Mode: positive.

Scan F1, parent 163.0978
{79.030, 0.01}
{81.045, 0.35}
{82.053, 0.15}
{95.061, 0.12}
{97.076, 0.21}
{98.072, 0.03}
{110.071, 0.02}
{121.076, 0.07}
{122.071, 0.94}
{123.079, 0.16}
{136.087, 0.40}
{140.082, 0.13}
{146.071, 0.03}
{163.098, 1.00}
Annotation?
Ion formula C8H11N4+; adduct and structure open. Confidence 1.00. Elutes at 418 s.
Assigned peaks: 163.098 C8H11N4+ precursor; 136.087 C7H10N3+ (HCN lost); 123.079 C6H9N3+•; 122.071 C6H8N3+ (C2H3N lost); 121.076 C7H9N2+ (CH2N2 lost); 97.076 C5H9N2+ (C3H2N2 lost); 95.061 C5H7N2+ (C3H4N2 lost); 81.045 C4H5N2+ (C4H6N2 lost)

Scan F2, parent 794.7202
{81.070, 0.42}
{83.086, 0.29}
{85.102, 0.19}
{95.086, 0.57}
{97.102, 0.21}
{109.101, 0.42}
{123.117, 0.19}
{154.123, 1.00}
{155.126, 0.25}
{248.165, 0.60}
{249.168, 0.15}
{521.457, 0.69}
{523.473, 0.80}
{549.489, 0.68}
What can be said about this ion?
Precursor ion composition C49H96NO6+; no structure assigned. Elutes at 413 s.
Assigned peaks: 549.489 C35H65O4+; 523.473 C33H63O4+; 521.457 C33H61O4+; 248.165 C15H22NO2+; 154.123 C9H16NO+; 123.117 C9H15+; 109.101 C8H13+; 97.102 C7H13+; 95.086 C7H11+; 85.102 C6H13+; 83.086 C6H11+; 81.070 C6H9+

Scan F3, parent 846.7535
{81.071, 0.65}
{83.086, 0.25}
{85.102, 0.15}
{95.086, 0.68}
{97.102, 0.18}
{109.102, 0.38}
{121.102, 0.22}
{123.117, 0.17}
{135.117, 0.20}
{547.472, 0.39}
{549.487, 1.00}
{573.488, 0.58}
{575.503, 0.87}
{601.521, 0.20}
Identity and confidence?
Lipid: TG 50:3 (C53H96O6, [M+NH4]+). Elutes at 425 s.
Assigned peaks: 601.521 C39H69O4+; 575.503 C37H67O4+; 573.488 C37H65O4+; 549.487 C35H65O4+; 547.472 C35H63O4+; 135.117 C10H15+; 123.117 C9H15+; 121.102 C9H13+; 109.102 C8H13+; 97.102 C7H13+; 95.086 C7H11+; 85.102 C6H13+; 83.086 C6H11+; 81.071 C6H9+

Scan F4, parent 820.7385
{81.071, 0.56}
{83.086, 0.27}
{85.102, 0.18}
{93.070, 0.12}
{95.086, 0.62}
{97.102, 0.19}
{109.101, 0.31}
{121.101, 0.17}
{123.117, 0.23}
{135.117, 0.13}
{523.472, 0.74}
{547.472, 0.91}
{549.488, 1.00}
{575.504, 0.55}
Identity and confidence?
Lipid: TG 48:2 (C51H94O6, [M+NH4]+). Sum composition; the individual chains are not resolved. Elutes at 422 s.
Assigned peaks: 575.504 C37H67O4+; 549.488 C35H65O4+; 547.472 C35H63O4+; 523.472 C33H63O4+; 135.117 C10H15+; 123.117 C9H15+; 121.101 C9H13+; 109.101 C8H13+; 97.102 C7H13+; 95.086 C7H11+; 93.070 C7H9+; 85.102 C6H13+; 83.086 C6H11+; 81.071 C6H9+

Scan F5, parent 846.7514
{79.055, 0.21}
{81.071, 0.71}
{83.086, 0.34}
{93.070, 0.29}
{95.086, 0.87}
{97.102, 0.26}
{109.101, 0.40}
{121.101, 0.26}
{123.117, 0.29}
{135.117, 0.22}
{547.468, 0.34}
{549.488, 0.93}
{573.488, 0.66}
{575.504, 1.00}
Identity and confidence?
Lipid: TG 50:3 (C53H96O6, [M+NH4]+). Elutes at 416 s.
Assigned peaks: 575.504 C37H67O4+; 573.488 C37H65O4+; 549.488 C35H65O4+; 135.117 C10H15+; 123.117 C9H15+; 121.101 C9H13+; 109.101 C8H13+; 97.102 C7H13+; 95.086 C7H11+; 93.070 C7H9+; 83.086 C6H11+; 81.071 C6H9+; 79.055 C6H7+

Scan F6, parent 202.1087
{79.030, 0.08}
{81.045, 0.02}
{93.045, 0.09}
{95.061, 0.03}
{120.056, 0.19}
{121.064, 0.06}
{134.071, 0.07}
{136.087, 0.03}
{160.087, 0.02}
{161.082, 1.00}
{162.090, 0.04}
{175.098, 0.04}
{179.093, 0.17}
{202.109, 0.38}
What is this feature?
Ion formula C10H12N5+; adduct and structure open. Confidence 0.99. Elutes at 416 s.
Assigned peaks: 202.109 C10H12N5+ precursor; 175.098 C9H11N4+ (HCN lost); 161.082 C8H9N4+ (C2H3N lost); 134.071 C7H8N3+ (C3H4N2 lost); 120.056 C6H6N3+ (C4H6N2 lost); 93.045 C5H5N2+ (C5H7N3 lost); 79.030 C4H3N2+ (C6H9N3 lost)

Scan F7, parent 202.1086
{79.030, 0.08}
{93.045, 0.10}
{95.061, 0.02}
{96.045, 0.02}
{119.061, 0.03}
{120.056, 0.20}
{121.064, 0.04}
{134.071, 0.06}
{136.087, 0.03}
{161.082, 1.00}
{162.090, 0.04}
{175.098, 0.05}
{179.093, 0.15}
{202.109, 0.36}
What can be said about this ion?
Ion formula C10H12N5+; adduct and structure open. Confidence 1.00. Elutes at 431 s.
Assigned peaks: 202.109 C10H12N5+ precursor; 175.098 C9H11N4+ (HCN lost); 161.082 C8H9N4+ (C2H3N lost); 134.071 C7H8N3+ (C3H4N2 lost); 120.056 C6H6N3+ (C4H6N2 lost); 93.045 C5H5N2+ (C5H7N3 lost); 79.030 C4H3N2+ (C6H9N3 lost)

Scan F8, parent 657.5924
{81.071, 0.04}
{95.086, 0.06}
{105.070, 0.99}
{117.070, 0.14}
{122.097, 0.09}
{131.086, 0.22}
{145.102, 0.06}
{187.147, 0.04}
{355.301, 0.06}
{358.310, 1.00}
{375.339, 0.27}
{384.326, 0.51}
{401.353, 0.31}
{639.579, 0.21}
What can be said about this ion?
Tentative composition C42H77N2O3+. Confidence 0.65. Elutes at 422 s.
Assigned peaks: 401.353 C26H45N2O+; 384.326 C26H42NO+; 375.339 C24H43N2O+; 358.310 C24H40NO+; 355.301 C25H39O+; 145.102 C11H13+; 131.086 C10H11+; 122.097 C8H12N+; 117.070 C9H9+; 105.070 C8H9+; 95.086 C7H11+; 81.071 C6H9+

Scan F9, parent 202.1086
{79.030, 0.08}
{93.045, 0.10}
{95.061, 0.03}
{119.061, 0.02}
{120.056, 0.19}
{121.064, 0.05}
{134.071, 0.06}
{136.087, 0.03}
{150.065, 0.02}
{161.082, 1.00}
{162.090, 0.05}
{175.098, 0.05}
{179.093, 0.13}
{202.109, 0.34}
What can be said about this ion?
Ion formula C10H12N5+; adduct and structure open. Confidence 0.99. Elutes at 421 s.
Assigned peaks: 202.109 C10H12N5+ precursor; 175.098 C9H11N4+ (HCN lost); 161.082 C8H9N4+ (C2H3N lost); 134.071 C7H8N3+ (C3H4N2 lost); 120.056 C6H6N3+ (C4H6N2 lost); 93.045 C5H5N2+ (C5H7N3 lost); 79.030 C4H3N2+ (C6H9N3 lost)

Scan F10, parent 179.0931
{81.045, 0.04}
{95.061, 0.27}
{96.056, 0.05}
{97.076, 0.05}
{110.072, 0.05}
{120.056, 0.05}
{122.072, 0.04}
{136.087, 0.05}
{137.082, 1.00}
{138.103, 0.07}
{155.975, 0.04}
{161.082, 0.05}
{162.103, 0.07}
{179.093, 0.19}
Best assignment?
Ion formula C8H11N4O+; adduct and structure open. Confidence 0.96. Elutes at 430 s.
Assigned peaks: 179.093 C8H11N4O+ precursor; 161.082 C8H9N4+ (H2O lost); 137.082 C6H9N4+ (C2H2O lost); 136.087 C7H10N3+ (HNCO lost); 120.056 C6H6N3+ (C2H5NO lost); 110.072 C5H8N3+ (C3H3NO lost); 97.076 C5H9N2+ (C3H2N2O lost); 96.056 C4H6N3+ (C4H5NO lost); 95.061 C5H7N2+ (C3H4N2O lost)

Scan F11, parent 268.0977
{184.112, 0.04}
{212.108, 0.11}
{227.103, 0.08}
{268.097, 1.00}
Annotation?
Ion formula C16H14NO3+; adduct and structure open. Confidence 0.99. Elutes at 432 s.
Assigned peaks: 268.097 C16H14NO3+ precursor; 212.108 C14H14NO+ (C2O2 lost); 184.112 C13H14N+ (C3O3 lost)
Candidates for C16H15NO4 [M+H-H2O]+, with the chance of each: Coumarin 343, O=C(O)c1cc2cc3c4c(c2oc1=O)CCCN4CCC3: 30%; something else: 70%

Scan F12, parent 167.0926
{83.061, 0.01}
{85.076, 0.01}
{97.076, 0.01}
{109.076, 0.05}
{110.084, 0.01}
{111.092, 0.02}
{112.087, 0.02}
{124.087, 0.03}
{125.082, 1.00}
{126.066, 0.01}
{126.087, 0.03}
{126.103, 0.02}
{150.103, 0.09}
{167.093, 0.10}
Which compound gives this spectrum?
C7H11N4O+; most likely C7H10N4O as [M+H]+. No structure assigned. Likely class: Organonitrogen compounds. Confidence 0.95. Elutes at 438 s.
Assigned peaks: 167.093 C7H11N4O+ precursor; 125.082 C5H9N4+ (C2H2O lost); 109.076 C6H9N2+ (CH2N2O lost)
Candidates for C7H10N4O [M+H]+, with the chance of each: CC(=O)Nc1nc(C)nc(C)n1 (in silico): 6%; CC(=O)Nc1nnc(C)c(C)n1 (in silico): 5%; N-[6-(methylamino)pyrimidin-4-yl]acetamide, CNc1cc(NC(C)=O)ncn1: 4%; something else: 85%

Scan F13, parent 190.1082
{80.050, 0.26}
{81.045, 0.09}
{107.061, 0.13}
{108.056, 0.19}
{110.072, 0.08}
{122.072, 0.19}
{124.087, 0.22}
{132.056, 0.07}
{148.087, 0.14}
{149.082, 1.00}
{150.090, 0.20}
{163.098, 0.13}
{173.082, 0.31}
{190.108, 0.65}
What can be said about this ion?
Ion formula C9H12N5+; adduct and structure open. Confidence 0.99. Elutes at 424 s.
Assigned peaks: 190.108 C9H12N5+ precursor; 173.082 C9H9N4+ (NH3 lost); 163.098 C8H11N4+ (HCN lost); 150.090 C7H10N4+•; 149.082 C7H9N4+ (C2H3N lost); 148.087 C8H10N3+ (CH2N2 lost); 132.056 C7H6N3+ (C2H6N2 lost); 124.087 C6H10N3+ (C3H2N2 lost); 122.072 C6H8N3+ (C3H4N2 lost); 110.072 C5H8N3+ (C4H4N2 lost); 108.056 C5H6N3+ (C4H6N2 lost); 107.061 C6H7N2+ (C3H5N3 lost); 81.045 C4H5N2+ (C5H7N3 lost); 80.050 C5H6N+ (C4H6N4 lost)

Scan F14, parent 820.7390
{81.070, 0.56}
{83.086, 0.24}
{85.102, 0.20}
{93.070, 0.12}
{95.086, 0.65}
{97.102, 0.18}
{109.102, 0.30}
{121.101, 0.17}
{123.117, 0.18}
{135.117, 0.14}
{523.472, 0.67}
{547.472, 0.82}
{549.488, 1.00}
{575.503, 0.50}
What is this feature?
Level 3: TG 48:2 | C51H94O6 | [M+NH4]+. Elutes at 427 s.
Assigned peaks: 575.503 C37H67O4+; 549.488 C35H65O4+; 547.472 C35H63O4+; 523.472 C33H63O4+; 135.117 C10H15+; 123.117 C9H15+; 121.101 C9H13+; 109.102 C8H13+; 97.102 C7H13+; 95.086 C7H11+; 93.070 C7H9+; 85.102 C6H13+; 83.086 C6H11+; 81.070 C6H9+

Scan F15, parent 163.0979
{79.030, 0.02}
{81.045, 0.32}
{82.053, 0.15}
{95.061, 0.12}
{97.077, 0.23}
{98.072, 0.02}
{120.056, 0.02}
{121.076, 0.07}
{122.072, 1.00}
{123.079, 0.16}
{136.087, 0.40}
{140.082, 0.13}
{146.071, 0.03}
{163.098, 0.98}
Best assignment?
Ion formula C8H11N4+; adduct and structure open. Confidence 1.00. Elutes at 423 s.
Assigned peaks: 163.098 C8H11N4+ precursor; 136.087 C7H10N3+ (HCN lost); 123.079 C6H9N3+•; 122.072 C6H8N3+ (C2H3N lost); 121.076 C7H9N2+ (CH2N2 lost); 97.077 C5H9N2+ (C3H2N2 lost); 95.061 C5H7N2+ (C3H4N2 lost); 81.045 C4H5N2+ (C4H6N2 lost)

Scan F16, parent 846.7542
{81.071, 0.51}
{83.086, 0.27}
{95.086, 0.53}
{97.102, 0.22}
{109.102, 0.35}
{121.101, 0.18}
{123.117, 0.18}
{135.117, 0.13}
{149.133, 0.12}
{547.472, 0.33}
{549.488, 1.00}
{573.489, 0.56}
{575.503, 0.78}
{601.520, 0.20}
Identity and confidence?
[M+NH4]+ of TG 50:3, C53H96O6 (rule-based lipid annotation). Elutes at 437 s.
Assigned peaks: 601.520 C39H69O4+; 575.503 C37H67O4+; 573.489 C37H65O4+; 549.488 C35H65O4+; 547.472 C35H63O4+; 149.133 C11H17+; 135.117 C10H15+; 123.117 C9H15+; 121.101 C9H13+; 109.102 C8H13+; 97.102 C7H13+; 95.086 C7H11+; 83.086 C6H11+; 81.071 C6H9+

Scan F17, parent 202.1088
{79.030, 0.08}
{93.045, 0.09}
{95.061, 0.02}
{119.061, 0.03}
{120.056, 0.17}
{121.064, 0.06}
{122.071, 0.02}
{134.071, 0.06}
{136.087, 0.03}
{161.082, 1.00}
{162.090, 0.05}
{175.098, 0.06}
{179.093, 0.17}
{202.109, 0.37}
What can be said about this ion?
Ion formula C10H12N5+; adduct and structure open. Confidence 0.99. Elutes at 426 s.
Assigned peaks: 202.109 C10H12N5+ precursor; 175.098 C9H11N4+ (HCN lost); 161.082 C8H9N4+ (C2H3N lost); 134.071 C7H8N3+ (C3H4N2 lost); 120.056 C6H6N3+ (C4H6N2 lost); 93.045 C5H5N2+ (C5H7N3 lost); 79.030 C4H3N2+ (C6H9N3 lost)

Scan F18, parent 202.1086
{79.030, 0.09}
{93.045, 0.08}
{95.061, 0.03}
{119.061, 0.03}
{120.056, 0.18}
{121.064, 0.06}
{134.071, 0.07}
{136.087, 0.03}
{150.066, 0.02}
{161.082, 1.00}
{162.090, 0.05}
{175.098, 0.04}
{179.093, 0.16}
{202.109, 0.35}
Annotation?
Ion formula C10H12N5+; adduct and structure open. Confidence 1.00. Elutes at 437 s.
Assigned peaks: 202.109 C10H12N5+ precursor; 175.098 C9H11N4+ (HCN lost); 161.082 C8H9N4+ (C2H3N lost); 134.071 C7H8N3+ (C3H4N2 lost); 120.056 C6H6N3+ (C4H6N2 lost); 93.045 C5H5N2+ (C5H7N3 lost); 79.030 C4H3N2+ (C6H9N3 lost)

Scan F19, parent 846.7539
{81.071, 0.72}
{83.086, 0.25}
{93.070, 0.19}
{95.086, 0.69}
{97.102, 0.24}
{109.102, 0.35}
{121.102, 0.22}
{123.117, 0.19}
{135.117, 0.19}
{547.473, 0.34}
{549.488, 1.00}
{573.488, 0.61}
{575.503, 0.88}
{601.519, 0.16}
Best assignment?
triacylglycerol; TG 50:3; C53H96O6; [M+NH4]+. Elutes at 420 s.
Assigned peaks: 601.519 C39H69O4+; 575.503 C37H67O4+; 573.488 C37H65O4+; 549.488 C35H65O4+; 547.473 C35H63O4+; 135.117 C10H15+; 123.117 C9H15+; 121.102 C9H13+; 109.102 C8H13+; 97.102 C7H13+; 95.086 C7H11+; 93.070 C7H9+; 83.086 C6H11+; 81.071 C6H9+

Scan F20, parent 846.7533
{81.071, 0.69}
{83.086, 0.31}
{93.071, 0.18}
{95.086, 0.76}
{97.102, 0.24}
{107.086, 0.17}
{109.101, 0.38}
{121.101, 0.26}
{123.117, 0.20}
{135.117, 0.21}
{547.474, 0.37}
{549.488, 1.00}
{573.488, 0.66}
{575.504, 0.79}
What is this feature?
Level 3: TG 50:3 | C53H96O6 | [M+NH4]+. Elutes at 430 s.
Assigned peaks: 575.504 C37H67O4+; 573.488 C37H65O4+; 549.488 C35H65O4+; 547.474 C35H63O4+; 135.117 C10H15+; 123.117 C9H15+; 121.101 C9H13+; 109.101 C8H13+; 107.086 C8H11+; 97.102 C7H13+; 95.086 C7H11+; 93.071 C7H9+; 83.086 C6H11+; 81.071 C6H9+

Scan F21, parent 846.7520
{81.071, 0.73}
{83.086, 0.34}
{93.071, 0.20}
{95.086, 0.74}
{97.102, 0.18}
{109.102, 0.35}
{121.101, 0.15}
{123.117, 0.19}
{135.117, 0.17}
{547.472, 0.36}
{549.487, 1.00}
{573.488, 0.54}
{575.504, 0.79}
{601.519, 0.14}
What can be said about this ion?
Level 3: TG 50:3 | C53H96O6 | [M+NH4]+. Elutes at 436 s.
Assigned peaks: 601.519 C39H69O4+; 575.504 C37H67O4+; 573.488 C37H65O4+; 549.487 C35H65O4+; 547.472 C35H63O4+; 135.117 C10H15+; 123.117 C9H15+; 121.101 C9H13+; 109.102 C8H13+; 97.102 C7H13+; 95.086 C7H11+; 93.071 C7H9+; 83.086 C6H11+; 81.071 C6H9+

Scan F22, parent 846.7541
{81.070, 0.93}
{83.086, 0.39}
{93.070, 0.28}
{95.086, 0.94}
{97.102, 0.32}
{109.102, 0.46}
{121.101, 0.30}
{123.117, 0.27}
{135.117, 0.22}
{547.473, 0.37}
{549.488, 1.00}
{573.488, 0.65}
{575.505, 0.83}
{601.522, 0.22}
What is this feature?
Lipid: TG 50:3 (C53H96O6, [M+NH4]+). Elutes at 414 s.
Assigned peaks: 601.522 C39H69O4+; 575.505 C37H67O4+; 573.488 C37H65O4+; 549.488 C35H65O4+; 547.473 C35H63O4+; 135.117 C10H15+; 123.117 C9H15+; 121.101 C9H13+; 109.102 C8H13+; 97.102 C7H13+; 95.086 C7H11+; 93.070 C7H9+; 83.086 C6H11+; 81.070 C6H9+

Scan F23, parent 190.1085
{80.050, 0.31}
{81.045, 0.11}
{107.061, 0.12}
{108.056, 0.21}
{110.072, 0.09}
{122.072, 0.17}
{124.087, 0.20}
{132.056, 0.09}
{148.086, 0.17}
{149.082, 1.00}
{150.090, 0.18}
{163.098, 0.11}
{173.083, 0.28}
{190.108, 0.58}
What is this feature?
Ion formula C9H12N5+; adduct and structure open. Confidence 0.99. Elutes at 418 s.
Assigned peaks: 190.108 C9H12N5+ precursor; 173.083 C9H9N4+ (NH3 lost); 163.098 C8H11N4+ (HCN lost); 150.090 C7H10N4+•; 149.082 C7H9N4+ (C2H3N lost); 132.056 C7H6N3+ (C2H6N2 lost); 124.087 C6H10N3+ (C3H2N2 lost); 122.072 C6H8N3+ (C3H4N2 lost); 110.072 C5H8N3+ (C4H4N2 lost); 108.056 C5H6N3+ (C4H6N2 lost); 107.061 C6H7N2+ (C3H5N3 lost); 81.045 C4H5N2+ (C5H7N3 lost); 80.050 C5H6N+ (C4H6N4 lost)

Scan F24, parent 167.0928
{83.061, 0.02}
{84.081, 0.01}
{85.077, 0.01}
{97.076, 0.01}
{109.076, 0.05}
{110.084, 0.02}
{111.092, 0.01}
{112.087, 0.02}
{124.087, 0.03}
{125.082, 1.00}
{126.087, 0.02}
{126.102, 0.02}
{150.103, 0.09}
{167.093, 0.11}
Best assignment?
C7H11N4O+; most likely C7H10N4O as [M+H]+. No structure assigned. Confidence 0.95. Elutes at 413 s.
Assigned peaks: 167.093 C7H11N4O+ precursor; 125.082 C5H9N4+ (C2H2O lost); 109.076 C6H9N2+ (CH2N2O lost)
Candidates for C7H10N4O [M+H]+, with the chance of each: CC(=O)Nc1nc(C)nc(C)n1 (in silico): 6%; CC(=O)Nc1nnc(C)c(C)n1 (in silico): 5%; N-[6-(methylamino)pyrimidin-4-yl]acetamide, CNc1cc(NC(C)=O)ncn1: 4%; something else: 85%

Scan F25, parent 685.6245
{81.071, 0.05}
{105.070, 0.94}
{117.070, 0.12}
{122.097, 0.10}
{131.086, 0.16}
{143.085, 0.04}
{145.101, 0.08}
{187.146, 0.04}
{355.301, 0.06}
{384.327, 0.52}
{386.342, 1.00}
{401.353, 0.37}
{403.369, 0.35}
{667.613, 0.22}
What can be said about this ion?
C44H81N2O3+; most likely C44H80N2O3 as [M+H]+. No structure assigned. Confidence 0.83. Elutes at 425 s.
Assigned peaks: 667.613 C44H79N2O2+ (H2O lost); 403.369 C26H47N2O+; 401.353 C26H45N2O+; 386.342 C26H44NO+; 384.327 C26H42NO+; 355.301 C25H39O+; 145.101 C11H13+; 131.086 C10H11+; 122.097 C8H12N+; 117.070 C9H9+; 105.070 C8H9+; 81.071 C6H9+
Candidates for C44H80N2O3 [M+H]+, with the chance of each: CCCCCCCCCCCCCCCCCC(=O)NCc1cccc(CNC(=O)CCCCCCCCCCC(O)CCCCCC)c1: 30%; something else: 70%

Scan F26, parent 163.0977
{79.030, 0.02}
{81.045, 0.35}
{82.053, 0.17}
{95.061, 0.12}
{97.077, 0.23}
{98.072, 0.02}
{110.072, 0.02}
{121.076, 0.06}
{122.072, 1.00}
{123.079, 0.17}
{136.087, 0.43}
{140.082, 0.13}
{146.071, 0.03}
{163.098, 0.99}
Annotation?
Ion formula C8H11N4+; adduct and structure open. Confidence 1.00. Elutes at 434 s.
Assigned peaks: 163.098 C8H11N4+ precursor; 136.087 C7H10N3+ (HCN lost); 123.079 C6H9N3+•; 122.072 C6H8N3+ (C2H3N lost); 121.076 C7H9N2+ (CH2N2 lost); 97.077 C5H9N2+ (C3H2N2 lost); 95.061 C5H7N2+ (C3H4N2 lost); 81.045 C4H5N2+ (C4H6N2 lost)

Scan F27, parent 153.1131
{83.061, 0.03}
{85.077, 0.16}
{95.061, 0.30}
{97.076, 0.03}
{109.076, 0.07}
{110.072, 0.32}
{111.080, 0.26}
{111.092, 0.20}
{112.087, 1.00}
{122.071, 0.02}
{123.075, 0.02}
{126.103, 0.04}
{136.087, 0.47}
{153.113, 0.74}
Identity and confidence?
Ion formula C7H13N4+; adduct and structure open. Confidence 1.00. Elutes at 431 s.
Assigned peaks: 153.113 C7H13N4+ precursor; 136.087 C7H10N3+ (NH3 lost); 126.103 C6H12N3+ (HCN lost); 112.087 C5H10N3+ (C2H3N lost); 111.092 C6H11N2+ (CH2N2 lost); 110.072 C5H8N3+ (C2H5N lost); 109.076 C6H9N2+ (CH4N2 lost); 95.061 C5H7N2+ (C2H6N2 lost); 85.077 C4H9N2+ (C3H4N2 lost)

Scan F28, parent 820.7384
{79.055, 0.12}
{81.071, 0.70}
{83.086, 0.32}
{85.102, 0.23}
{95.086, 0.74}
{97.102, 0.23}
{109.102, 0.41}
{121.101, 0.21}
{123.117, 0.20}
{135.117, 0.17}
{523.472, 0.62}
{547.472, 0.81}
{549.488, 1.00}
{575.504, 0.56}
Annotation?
triacylglycerol; TG 48:2; C51H94O6; [M+NH4]+. Elutes at 432 s.
Assigned peaks: 575.504 C37H67O4+; 549.488 C35H65O4+; 547.472 C35H63O4+; 523.472 C33H63O4+; 135.117 C10H15+; 123.117 C9H15+; 121.101 C9H13+; 109.102 C8H13+; 97.102 C7H13+; 95.086 C7H11+; 85.102 C6H13+; 83.086 C6H11+; 81.071 C6H9+; 79.055 C6H7+

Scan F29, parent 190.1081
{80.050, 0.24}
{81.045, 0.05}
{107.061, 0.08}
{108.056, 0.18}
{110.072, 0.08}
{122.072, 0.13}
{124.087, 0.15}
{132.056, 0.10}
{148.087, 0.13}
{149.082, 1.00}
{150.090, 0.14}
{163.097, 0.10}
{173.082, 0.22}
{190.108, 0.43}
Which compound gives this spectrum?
Ion formula C9H12N5+; adduct and structure open. Confidence 0.99. Elutes at 437 s.
Assigned peaks: 190.108 C9H12N5+ precursor; 173.082 C9H9N4+ (NH3 lost); 163.097 C8H11N4+ (HCN lost); 150.090 C7H10N4+•; 149.082 C7H9N4+ (C2H3N lost); 148.087 C8H10N3+ (CH2N2 lost); 132.056 C7H6N3+ (C2H6N2 lost); 124.087 C6H10N3+ (C3H2N2 lost); 122.072 C6H8N3+ (C3H4N2 lost); 110.072 C5H8N3+ (C4H4N2 lost); 108.056 C5H6N3+ (C4H6N2 lost); 107.061 C6H7N2+ (C3H5N3 lost); 81.045 C4H5N2+ (C5H7N3 lost); 80.050 C5H6N+ (C4H6N4 lost)

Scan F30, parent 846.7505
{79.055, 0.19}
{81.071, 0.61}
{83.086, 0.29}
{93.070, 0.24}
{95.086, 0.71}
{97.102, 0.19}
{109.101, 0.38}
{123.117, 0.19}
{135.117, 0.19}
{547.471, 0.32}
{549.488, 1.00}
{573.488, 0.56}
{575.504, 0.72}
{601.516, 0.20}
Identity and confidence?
Level 3: TG 50:3 | C53H96O6 | [M+NH4]+. Elutes at 431 s.
Assigned peaks: 575.504 C37H67O4+; 573.488 C37H65O4+; 549.488 C35H65O4+; 547.471 C35H63O4+; 135.117 C10H15+; 123.117 C9H15+; 109.101 C8H13+; 97.102 C7H13+; 95.086 C7H11+; 93.070 C7H9+; 83.086 C6H11+; 81.071 C6H9+; 79.055 C6H7+

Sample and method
Acquired on: Q Exactive
Preparation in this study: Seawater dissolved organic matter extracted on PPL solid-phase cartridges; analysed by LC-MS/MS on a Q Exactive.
Sample metadata: run type: pooled QC
Study: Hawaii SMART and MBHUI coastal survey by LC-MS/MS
